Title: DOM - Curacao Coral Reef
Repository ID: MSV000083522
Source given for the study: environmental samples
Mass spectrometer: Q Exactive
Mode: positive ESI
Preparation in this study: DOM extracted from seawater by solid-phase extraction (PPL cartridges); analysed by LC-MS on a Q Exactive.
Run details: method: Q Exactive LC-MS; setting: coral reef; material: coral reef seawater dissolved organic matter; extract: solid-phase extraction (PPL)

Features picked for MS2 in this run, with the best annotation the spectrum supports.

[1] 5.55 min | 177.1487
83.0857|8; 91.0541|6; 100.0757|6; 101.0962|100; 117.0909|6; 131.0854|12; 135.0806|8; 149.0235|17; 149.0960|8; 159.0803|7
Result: C9H21O3+; most likely C9H20O3 as [M+H]+. No structure assigned. Likely class: Organooxygen compounds. Estimated probability 0.98.
Structure candidates for C9H20O3 [M+H]+, most likely first: 1-(1-propoxypropan-2-yloxy)propan-2-ol, CCCOCC(C)OCC(C)O: 0.13; something else: 0.87
Fragment ions: 83.0857 C6H11+ loss of C3H10O3; 101.0962 C6H13O+ loss of C3H8O2; 117.0909 C6H13O2+ loss of C3H8O

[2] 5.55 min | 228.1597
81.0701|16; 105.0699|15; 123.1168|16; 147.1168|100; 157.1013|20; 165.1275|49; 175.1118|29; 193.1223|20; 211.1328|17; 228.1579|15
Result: The ion is C12H22NO3+. Estimated probability 1.00.
Fragment ions: 81.0701 C6H9+; 105.0699 C8H9+; 123.1168 C9H15+; 147.1168 C11H15+ loss of CH7NO3; 157.1013 C12H13+ loss of H9NO3; 165.1275 C11H17O+ loss of CH5NO2; 175.1118 C12H15O+ loss of 2 H2O + NH3; 193.1223 C12H17O2+ loss of H2O + NH3; 211.1328 C12H19O3+ loss of NH3; 228.1579 C12H22NO3+ (precursor)

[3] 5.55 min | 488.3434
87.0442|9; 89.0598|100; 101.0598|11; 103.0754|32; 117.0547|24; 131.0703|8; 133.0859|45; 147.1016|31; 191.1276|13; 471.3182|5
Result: C22H50NO10+; most likely C22H46O10 as [M+NH4]+. No structure assigned. Likely class: Organooxygen compounds. Estimated probability 0.99.
Fragment ions: 87.0442 C4H7O2+; 89.0598 C4H9O2+; 101.0598 C5H9O2+; 103.0754 C5H11O2+; 117.0547 C5H9O3+; 131.0703 C6H11O3+; 133.0859 C6H13O3+; 147.1016 C7H15O3+; 191.1276 C9H19O4+; 471.3182 C22H47O10+ loss of NH3

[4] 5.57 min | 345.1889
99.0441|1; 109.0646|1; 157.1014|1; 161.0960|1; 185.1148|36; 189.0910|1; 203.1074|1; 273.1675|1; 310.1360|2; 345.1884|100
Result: C15H30NaO7+; most likely C15H30O7 as [M+Na]+. No structure assigned. Likely class: Organooxygen compounds. This ion alone may not settle the call. Estimated probability 0.92.
Fragment ions: 185.1148 C8H18NaO3+; 345.1884 C15H30NaO7+ (precursor)

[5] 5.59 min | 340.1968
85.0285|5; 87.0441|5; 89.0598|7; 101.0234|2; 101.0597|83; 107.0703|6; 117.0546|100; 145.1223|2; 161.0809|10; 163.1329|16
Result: C14H30NO8+; most likely C14H26O8 as [M+NH4]+. No structure assigned. Estimated probability 0.93.
Structure candidates for C14H26O8 [M+NH4]+, most likely first: COC(=O)COCCOCCOCCOCCOCC(C)=O (in silico): 0.13; COC(=O)CCOCCOCCOCCOCCC(=O)OC: 0.03; O=CCCOCCOCCOCCOCCOCCC(=O)O: 0.03; something else: 0.81
Fragment ions: 85.0285 C4H5O2+; 87.0441 C4H7O2+; 89.0598 C4H9O2+; 101.0597 C5H9O2+; 107.0703 C4H11O3+; 117.0546 C5H9O3+; 161.0809 C7H13O4+; 163.1329 C8H19O3+

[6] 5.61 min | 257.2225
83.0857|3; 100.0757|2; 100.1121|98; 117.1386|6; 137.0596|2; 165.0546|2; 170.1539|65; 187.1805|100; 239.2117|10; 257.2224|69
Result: The ion is C14H29N2O2+. Estimated probability 1.00.
Fragment ions: 100.1121 C6H14N+; 117.1386 C6H17N2+; 170.1539 C10H20NO+ loss of C4H9NO; 187.1805 C10H23N2O+ loss of C4H6O; 239.2117 C14H27N2O+ loss of H2O; 257.2224 C14H29N2O2+ (precursor)

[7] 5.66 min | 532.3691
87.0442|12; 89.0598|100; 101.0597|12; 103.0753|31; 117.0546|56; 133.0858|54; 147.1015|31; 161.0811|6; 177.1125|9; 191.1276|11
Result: C24H54NO11+; most likely C24H50O11 as [M+NH4]+. No structure assigned. Likely class: Organooxygen compounds. Estimated probability 0.96.
Structure candidates for C24H50O11 [M+NH4]+, most likely first: COCCOCCOCCOCCOCCOCCOCCOCCOCCOCCOC(C)C: 0.11; something else: 0.89
Fragment ions: 87.0442 C4H7O2+; 89.0598 C4H9O2+; 101.0597 C5H9O2+; 103.0753 C5H11O2+; 117.0546 C5H9O3+; 133.0858 C6H13O3+; 147.1015 C7H15O3+; 161.0811 C7H13O4+; 177.1125 C8H17O4+; 191.1276 C9H19O4+

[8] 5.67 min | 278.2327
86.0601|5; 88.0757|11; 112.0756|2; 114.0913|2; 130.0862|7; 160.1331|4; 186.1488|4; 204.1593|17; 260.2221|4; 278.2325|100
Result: C14H32NO4+; most likely C14H31NO4 as [M+H]+. No structure assigned. Estimated probability 1.00.
Structure candidates for C14H31NO4 [M+H]+, most likely first: 1-butoxy-3-[(3-butoxy-2-hydroxypropyl)amino]propan-2-ol, CCCCOCC(O)CNCC(O)COCCCC: 0.44; something else: 0.56
Fragment ions: 86.0601 C4H8NO+; 88.0757 C4H10NO+; 112.0756 C6H10NO+; 114.0913 C6H12NO+; 130.0862 C6H12NO2+; 160.1331 C8H18NO2+; 204.1593 C10H22NO3+ loss of C4H10O; 260.2221 C14H30NO3+ loss of H2O; 278.2325 C14H32NO4+ (precursor)

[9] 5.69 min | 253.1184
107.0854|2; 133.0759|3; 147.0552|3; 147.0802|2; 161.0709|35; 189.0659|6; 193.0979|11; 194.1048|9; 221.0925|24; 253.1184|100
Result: C12H17N2O4+; most likely C12H16N2O4 as [M+H]+. No structure assigned. Estimated probability 0.99.
Structure candidates for C12H16N2O4 [M+H]+, most likely first: methyl 3-[5-(3-methoxy-3-oxopropyl)pyrazin-2-yl]propanoate, COC(=O)CCc1cnc(CCC(=O)OC)cn1: 0.11; something else: 0.89
Fragment ions: 107.0854 C8H11+; 133.0759 C8H9N2+; 147.0552 C8H7N2O+; 147.0802 C10H11O+; 161.0709 C9H9N2O+ loss of C3H8O3; 189.0659 C10H9N2O2+ loss of C2H8O2; 193.0979 C10H13N2O2+ loss of C2H4O2; 194.1048 C10H14N2O2+•; 221.0925 C11H13N2O3+ loss of CH4O; 253.1184 C12H17N2O4+ (precursor)

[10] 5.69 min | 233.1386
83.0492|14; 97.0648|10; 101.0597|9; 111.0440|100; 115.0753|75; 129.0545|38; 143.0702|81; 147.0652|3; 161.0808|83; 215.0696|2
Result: C11H21O5+; most likely C11H20O5 as [M+H]+. No structure assigned. Estimated probability 1.00.
Structure candidates for C11H20O5 [M+H]+, most likely first: 6-O-(4-hydroxybutyl) 1-O-methyl hexanedioate, COC(=O)CCCCC(=O)OCCCCO: 0.26; 7-(4-hydroxybutoxy)-7-oxoheptanoic acid, O=C(O)CCCCCC(=O)OCCCCO: 0.16; neopentyl glycol adipate, CC(C)(CO)COC(=O)CCCCC(=O)O: 0.03; something else: 0.55
Fragment ions: 83.0492 C5H7O+; 97.0648 C6H9O+; 101.0597 C5H9O2+; 111.0440 C6H7O2+; 115.0753 C6H11O2+; 129.0545 C6H9O3+; 143.0702 C7H11O3+ loss of C4H10O2; 161.0808 C7H13O4+ loss of C4H8O

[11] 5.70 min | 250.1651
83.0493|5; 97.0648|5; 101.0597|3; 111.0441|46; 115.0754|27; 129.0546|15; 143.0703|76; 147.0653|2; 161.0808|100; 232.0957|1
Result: C11H24NO5+; most likely C11H20O5 as [M+NH4]+. No structure assigned. Estimated probability 0.99.
Structure candidates for C11H20O5 [M+NH4]+, most likely first: 7-(4-hydroxybutoxy)-7-oxoheptanoic acid, O=C(O)CCCCCC(=O)OCCCCO: 0.11; 6-O-(4-hydroxybutyl) 1-O-methyl hexanedioate, COC(=O)CCCCC(=O)OCCCCO: 0.08; something else: 0.81
Fragment ions: 83.0493 C5H7O+; 97.0648 C6H9O+; 111.0441 C6H7O2+; 115.0754 C6H11O2+; 129.0546 C6H9O3+; 161.0808 C7H13O4+ loss of C4H11NO

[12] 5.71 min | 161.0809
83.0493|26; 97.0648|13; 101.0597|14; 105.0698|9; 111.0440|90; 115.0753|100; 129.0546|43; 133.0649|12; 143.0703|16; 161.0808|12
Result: The ion is C7H13O4+. Possibly formed in the source. Estimated probability 1.00.
Fragment ions: 83.0493 C5H7O+ loss of C2H6O3; 97.0648 C6H9O+ loss of CH2O2 + H2O; 101.0597 C5H9O2+ loss of C2H4O2; 111.0440 C6H7O2+ loss of CH6O2; 115.0753 C6H11O2+ loss of CH2O2; 129.0546 C6H9O3+ loss of CH4O; 143.0703 C7H11O3+ loss of H2O; 161.0808 C7H13O4+ (precursor)

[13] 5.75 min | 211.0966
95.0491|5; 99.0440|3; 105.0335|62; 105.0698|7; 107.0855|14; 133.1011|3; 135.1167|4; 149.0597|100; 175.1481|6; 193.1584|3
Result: The ion is C11H15O4+. Likely class: Benzene and substituted derivatives. Possibly formed in the source. Estimated probability 1.00.
Fragment ions: 95.0491 C6H7O+; 105.0335 C7H5O+; 105.0698 C8H9+; 107.0855 C8H11+; 149.0597 C9H9O2+ loss of C2H6O2

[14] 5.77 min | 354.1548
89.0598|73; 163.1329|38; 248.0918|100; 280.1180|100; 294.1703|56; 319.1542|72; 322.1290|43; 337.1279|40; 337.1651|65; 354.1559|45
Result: The ion is C17H24NO7+. Estimated probability 0.95.
Fragment ions: 89.0598 C4H9O2+; 163.1329 C8H19O3+; 248.0918 C13H14NO4+; 280.1180 C14H18NO5+ loss of C3H6O2; 322.1290 C16H20NO6+ loss of CH4O; 337.1279 C17H21O7+ loss of NH3; 354.1559 C17H24NO7+ (precursor)

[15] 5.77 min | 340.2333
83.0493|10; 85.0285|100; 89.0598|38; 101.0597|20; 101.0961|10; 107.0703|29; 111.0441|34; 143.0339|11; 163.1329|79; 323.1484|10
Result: C15H34NO7+; most likely C15H30O7 as [M+NH4]+. No structure assigned. Likely class: Organooxygen compounds. Estimated probability 0.95.
Fragment ions: 83.0493 C5H7O+; 85.0285 C4H5O2+; 89.0598 C4H9O2+; 101.0597 C5H9O2+; 101.0961 C6H13O+; 107.0703 C4H11O3+; 111.0441 C6H7O2+; 143.0339 C6H7O4+; 163.1329 C8H19O3+

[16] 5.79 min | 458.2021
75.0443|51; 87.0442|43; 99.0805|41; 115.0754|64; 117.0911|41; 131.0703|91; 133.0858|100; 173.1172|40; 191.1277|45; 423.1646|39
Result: C21H32NO10+; most likely C21H28O10 as [M+NH4]+. No structure assigned. Estimated probability 0.96.
Fragment ions: 75.0443 C3H7O2+; 87.0442 C4H7O2+; 99.0805 C6H11O+; 115.0754 C6H11O2+; 117.0911 C6H13O2+; 131.0703 C6H11O3+; 133.0858 C6H13O3+; 173.1172 C9H17O3+; 191.1277 C9H19O4+; 423.1646 C21H27O9+ loss of H2O + NH3

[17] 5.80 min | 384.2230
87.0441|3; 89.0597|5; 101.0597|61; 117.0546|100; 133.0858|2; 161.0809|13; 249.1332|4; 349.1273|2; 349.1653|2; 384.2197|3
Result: C16H34NO9+; most likely C16H30O9 as [M+NH4]+. No structure assigned. Estimated probability 0.93.
Structure candidates for C16H30O9 [M+NH4]+, most likely first: CCOC(=O)CCOCCOCCOCCOCCOCC(=O)OC: 0.10; COC(=O)COCCOCCOCCOCCOCCOCC(C)=O (in silico): 0.05; something else: 0.85
Fragment ions: 89.0597 C4H9O2+; 101.0597 C5H9O2+; 117.0546 C5H9O3+; 161.0809 C7H13O4+; 384.2197 C16H34NO9+ (precursor)

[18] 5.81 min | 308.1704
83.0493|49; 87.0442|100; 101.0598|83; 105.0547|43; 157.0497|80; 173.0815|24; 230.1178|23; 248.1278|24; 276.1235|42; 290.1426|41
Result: C13H26NO7+; most likely C13H22O7 as [M+NH4]+. No structure assigned. Estimated probability 0.97.
Fragment ions: 83.0493 C5H7O+; 87.0442 C4H7O2+; 101.0598 C5H9O2+; 105.0547 C4H9O3+; 157.0497 C7H9O4+; 173.0815 C8H13O4+

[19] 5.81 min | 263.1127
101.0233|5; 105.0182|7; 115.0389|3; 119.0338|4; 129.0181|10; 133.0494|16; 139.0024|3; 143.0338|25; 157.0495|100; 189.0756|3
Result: C11H19O7+; most likely C11H18O7 as [M+H]+. No structure assigned. Likely class: Carboxylic acids and derivatives. Estimated probability 1.00.
Fragment ions: 101.0233 C4H5O3+; 105.0182 C3H5O4+; 129.0181 C5H5O4+; 133.0494 C5H9O4+; 143.0338 C6H7O4+; 157.0495 C7H9O4+

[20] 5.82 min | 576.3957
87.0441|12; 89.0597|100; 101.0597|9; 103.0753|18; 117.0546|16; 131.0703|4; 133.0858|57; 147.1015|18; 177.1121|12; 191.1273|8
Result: C26H58NO12+; most likely C26H54O12 as [M+NH4]+. No structure assigned. Likely class: Organooxygen compounds. Estimated probability 0.95.
Structure candidates for C26H54O12 [M+NH4]+, most likely first: COCCOCCOCCOCCOCCOCCOCCOCCOCCOCCOCCOC(C)C: 0.21; CCCOCCOCCOCCOCCOCCOCCOCCOCCOCCOCCOCCOC: 0.09; CCCOCCOCCOCCOCC(COCCOCCOCCOC)OCCOCCOCCOC: 0.04; something else: 0.66
Fragment ions: 87.0441 C4H7O2+; 89.0597 C4H9O2+; 101.0597 C5H9O2+; 103.0753 C5H11O2+; 117.0546 C5H9O3+; 133.0858 C6H13O3+; 147.1015 C7H15O3+; 177.1121 C8H17O4+; 191.1273 C9H19O4+

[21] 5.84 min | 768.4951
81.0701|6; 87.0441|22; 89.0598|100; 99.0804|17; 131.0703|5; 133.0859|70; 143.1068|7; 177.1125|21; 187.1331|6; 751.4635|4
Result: C34H74NO17+; most likely C34H70O17 as [M+NH4]+. No structure assigned. Likely class: Organooxygen compounds. Estimated probability 0.92.
Structure candidates for C34H70O17 [M+NH4]+, most likely first: CCC(CO)(COCCOCCOCCOCCOCCOCCOCCO)COCCOCCOCCOCCOCCOCCOCCO (in silico): 0.07; CCC(COCCOCCOCCOCCO)(COCCOCCOCCOCCOCCO)COCCOCCOCCOCCOCCO (in silico): 0.04; something else: 0.89
Fragment ions: 81.0701 C6H9+; 87.0441 C4H7O2+; 89.0598 C4H9O2+; 99.0804 C6H11O+; 131.0703 C6H11O3+; 133.0859 C6H13O3+; 143.1068 C8H15O2+; 177.1125 C8H17O4+; 187.1331 C10H19O3+

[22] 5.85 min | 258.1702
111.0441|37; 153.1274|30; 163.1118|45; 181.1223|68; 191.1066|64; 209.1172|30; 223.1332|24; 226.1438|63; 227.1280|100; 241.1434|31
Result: The ion is C13H24NO4+. Estimated probability 1.00.
Fragment ions: 111.0441 C6H7O2+; 153.1274 C10H17O+; 163.1118 C11H15O+ loss of C2H9NO3; 181.1223 C11H17O2+ loss of C2H7NO2; 191.1066 C12H15O2+ loss of CH9NO2; 209.1172 C12H17O3+ loss of CH7NO; 223.1332 C13H19O3+ loss of H2O + NH3; 226.1438 C12H20NO3+ loss of CH4O; 227.1280 C12H19O4+ loss of CH5N; 241.1434 C13H21O4+ loss of NH3

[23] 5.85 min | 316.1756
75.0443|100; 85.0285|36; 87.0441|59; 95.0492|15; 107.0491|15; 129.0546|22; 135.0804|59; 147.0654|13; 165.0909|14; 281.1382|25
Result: No confident match or formula.

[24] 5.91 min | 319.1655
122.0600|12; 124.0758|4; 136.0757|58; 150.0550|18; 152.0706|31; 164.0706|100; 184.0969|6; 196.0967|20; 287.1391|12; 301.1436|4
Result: C17H23N2O4+; most likely C17H22N2O4 as [M+H]+. No structure assigned. Estimated probability 0.92.
Fragment ions: 122.0600 C7H8NO+; 124.0758 C7H10NO+; 136.0757 C8H10NO+; 150.0550 C8H8NO2+; 152.0706 C8H10NO2+; 164.0706 C9H10NO2+; 184.0969 C9H14NO3+; 196.0967 C10H14NO3+; 287.1391 C16H19N2O3+ loss of CH4O

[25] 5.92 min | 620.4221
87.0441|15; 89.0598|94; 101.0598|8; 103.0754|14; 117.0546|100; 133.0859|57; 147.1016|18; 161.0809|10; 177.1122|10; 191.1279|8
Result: C28H62NO13+; most likely C28H58O13 as [M+NH4]+. No structure assigned. Likely class: Organooxygen compounds. Estimated probability 0.92.
Fragment ions: 87.0441 C4H7O2+; 89.0598 C4H9O2+; 101.0598 C5H9O2+; 103.0754 C5H11O2+; 117.0546 C5H9O3+; 133.0859 C6H13O3+; 147.1016 C7H15O3+; 161.0809 C7H13O4+; 177.1122 C8H17O4+; 191.1279 C9H19O4+

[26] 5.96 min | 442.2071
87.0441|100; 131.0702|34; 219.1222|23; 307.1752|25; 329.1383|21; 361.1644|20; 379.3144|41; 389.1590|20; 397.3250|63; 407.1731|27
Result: The ion is C21H32NO9+. Estimated probability 0.99.
Fragment ions: 87.0441 C4H7O2+; 131.0702 C6H11O3+; 219.1222 C10H19O5+; 307.1752 C14H27O7+; 329.1383 C19H21O5+; 361.1644 C20H25O6+ loss of CH7NO3; 389.1590 C21H25O7+ loss of 2 H2O + NH3

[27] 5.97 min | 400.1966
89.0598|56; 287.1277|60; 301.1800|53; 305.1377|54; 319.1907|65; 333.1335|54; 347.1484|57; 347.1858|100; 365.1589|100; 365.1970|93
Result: C19H30NO8+; most likely C19H26O8 as [M+NH4]+. No structure assigned. Estimated probability 0.96.
Fragment ions: 89.0598 C4H9O2+; 287.1277 C17H19O4+; 305.1377 C17H21O5+ loss of C2H9NO3; 333.1335 C18H21O6+ loss of CH9NO2; 347.1484 C19H23O6+ loss of 2 H2O + NH3; 365.1589 C19H25O7+ loss of H2O + NH3

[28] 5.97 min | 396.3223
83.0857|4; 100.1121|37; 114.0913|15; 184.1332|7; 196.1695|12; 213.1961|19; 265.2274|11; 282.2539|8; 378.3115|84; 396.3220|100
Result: C22H42N3O3+; most likely C22H41N3O3 as [M+H]+. No structure assigned. Estimated probability 0.86.
Fragment ions: 83.0857 C6H11+; 100.1121 C6H14N+; 114.0913 C6H12NO+; 184.1332 C10H18NO2+; 196.1695 C12H22NO+; 213.1961 C12H25N2O+; 265.2274 C16H29N2O+; 282.2539 C16H32N3O+; 378.3115 C22H40N3O2+ loss of H2O; 396.3220 C22H42N3O3+ (precursor)

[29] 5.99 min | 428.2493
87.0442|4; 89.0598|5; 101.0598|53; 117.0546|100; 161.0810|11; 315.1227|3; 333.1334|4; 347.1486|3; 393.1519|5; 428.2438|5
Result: C18H38NO10+; most likely C18H34O10 as [M+NH4]+. No structure assigned. Estimated probability 0.90.
Structure candidates for C18H34O10 [M+NH4]+, most likely first: COC(=O)COCCOCCOCCOCCOCCOCCOCC(C)=O (in silico): 0.07; CCOC(=O)CCOCCOCCOCCOCCOCCOCC(=O)OC: 0.06; something else: 0.87
Fragment ions: 87.0442 C4H7O2+; 89.0598 C4H9O2+; 101.0598 C5H9O2+; 117.0546 C5H9O3+; 161.0810 C7H13O4+

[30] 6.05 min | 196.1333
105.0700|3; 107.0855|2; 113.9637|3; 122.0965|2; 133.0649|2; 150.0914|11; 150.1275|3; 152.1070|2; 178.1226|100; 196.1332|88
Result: The ion is C11H18NO2+. Estimated probability 1.00.
Fragment ions: 150.0914 C9H12NO+ loss of C2H6O; 178.1226 C11H16NO+ loss of H2O; 196.1332 C11H18NO2+ (precursor)

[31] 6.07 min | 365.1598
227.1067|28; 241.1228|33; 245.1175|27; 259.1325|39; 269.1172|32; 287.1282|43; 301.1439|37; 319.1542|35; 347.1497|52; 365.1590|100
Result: The ion is C19H25O7+. Estimated probability 1.00.
Fragment ions: 227.1067 C15H15O2+; 241.1228 C16H17O2+; 245.1175 C15H17O3+; 259.1325 C16H19O3+; 269.1172 C17H17O3+ loss of C2H8O4; 287.1282 C17H19O4+ loss of C2H6O3; 301.1439 C18H21O4+ loss of CH2O2 + H2O; 319.1542 C18H23O5+ loss of CH2O2; 347.1497 C19H23O6+ loss of H2O; 365.1590 C19H25O7+ (precursor)

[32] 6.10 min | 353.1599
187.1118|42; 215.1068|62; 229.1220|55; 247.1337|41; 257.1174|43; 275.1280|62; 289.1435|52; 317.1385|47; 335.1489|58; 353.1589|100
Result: The ion is C18H25O7+. Estimated probability 1.00.
Fragment ions: 187.1118 C13H15O+; 215.1068 C14H15O2+; 229.1220 C15H17O2+; 247.1337 C15H19O3+; 257.1174 C16H17O3+ loss of C2H8O4; 275.1280 C16H19O4+ loss of C2H6O3; 289.1435 C17H21O4+ loss of CH2O2 + H2O; 317.1385 C18H21O5+ loss of 2 H2O; 335.1489 C18H23O6+ loss of H2O; 353.1589 C18H25O7+ (precursor)

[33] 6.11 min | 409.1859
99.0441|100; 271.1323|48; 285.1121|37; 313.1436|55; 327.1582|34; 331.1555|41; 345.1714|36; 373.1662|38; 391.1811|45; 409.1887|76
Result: C21H29O8+; most likely C21H28O8 as [M+H]+. No structure assigned. Estimated probability 0.93.
Fragment ions: 99.0441 C5H7O2+; 271.1323 C17H19O3+; 313.1436 C19H21O4+ loss of C2H8O4; 327.1582 C20H23O4+ loss of CH6O4; 409.1887 C21H29O8+ (precursor)

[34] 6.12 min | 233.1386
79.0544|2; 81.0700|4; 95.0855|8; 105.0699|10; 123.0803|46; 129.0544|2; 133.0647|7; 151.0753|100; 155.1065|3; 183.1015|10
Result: C11H21O5+; most likely C11H20O5 as [M+H]+. No structure assigned. Estimated probability 0.98.
Fragment ions: 95.0855 C7H11+; 105.0699 C8H9+; 123.0803 C8H11O+; 133.0647 C9H9O+; 151.0753 C9H11O2+ loss of C2H10O3; 183.1015 C10H15O3+ loss of CH6O2

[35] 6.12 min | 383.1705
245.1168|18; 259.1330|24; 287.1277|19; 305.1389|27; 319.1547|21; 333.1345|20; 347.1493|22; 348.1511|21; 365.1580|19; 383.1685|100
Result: The ion is C19H27O8+. Estimated probability 1.00.
Fragment ions: 245.1168 C15H17O3+; 259.1330 C16H19O3+; 287.1277 C17H19O4+ loss of C2H8O4; 305.1389 C17H21O5+ loss of C2H6O3; 319.1547 C18H23O5+ loss of CH2O2 + H2O; 333.1345 C18H21O6+ loss of CH6O2; 347.1493 C19H23O6+ loss of 2 H2O; 383.1685 C19H27O8+ (precursor)

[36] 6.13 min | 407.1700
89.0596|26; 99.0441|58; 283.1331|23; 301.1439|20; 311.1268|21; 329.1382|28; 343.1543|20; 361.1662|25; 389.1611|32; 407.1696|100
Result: The ion is C21H27O8+. Estimated probability 0.95.
Fragment ions: 89.0596 C4H9O2+; 99.0441 C5H7O2+; 283.1331 C18H19O3+; 301.1439 C18H21O4+; 311.1268 C19H19O4+ loss of C2H8O4; 329.1382 C19H21O5+ loss of C2H6O3; 343.1543 C20H23O5+ loss of CH2O2 + H2O; 407.1696 C21H27O8+ (precursor)

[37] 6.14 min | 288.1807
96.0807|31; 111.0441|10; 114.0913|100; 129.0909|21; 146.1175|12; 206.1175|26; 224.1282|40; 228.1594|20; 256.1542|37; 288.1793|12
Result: C14H26NO5+; most likely C14H25NO5 as [M+H]+. No structure assigned. Likely class: Fatty Acyls. Estimated probability 1.00.
Structure candidates for C14H25NO5 [M+H]+, most likely first: COC(=O)CCCCCNC(=O)CCCCCC(=O)O (in silico): 0.10; COC(=O)CCCCCNC(=O)CCCCC(=O)OC (in silico): 0.05; something else: 0.85
Fragment ions: 96.0807 C6H10N+; 111.0441 C6H7O2+; 114.0913 C6H12NO+; 129.0909 C7H13O2+; 146.1175 C7H16NO2+; 206.1175 C12H16NO2+ loss of C2H10O3; 224.1282 C12H18NO3+ loss of C2H8O2; 228.1594 C12H22NO3+ loss of C2H4O2; 256.1542 C13H22NO4+ loss of CH4O; 288.1793 C14H26NO5+ (precursor)

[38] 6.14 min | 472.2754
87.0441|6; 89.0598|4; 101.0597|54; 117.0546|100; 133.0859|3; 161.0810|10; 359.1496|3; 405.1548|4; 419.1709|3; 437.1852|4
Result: C20H42NO11+; most likely C20H38O11 as [M+NH4]+. No structure assigned. Estimated probability 0.98.
Fragment ions: 87.0441 C4H7O2+; 89.0598 C4H9O2+; 101.0597 C5H9O2+; 117.0546 C5H9O3+; 161.0810 C7H13O4+
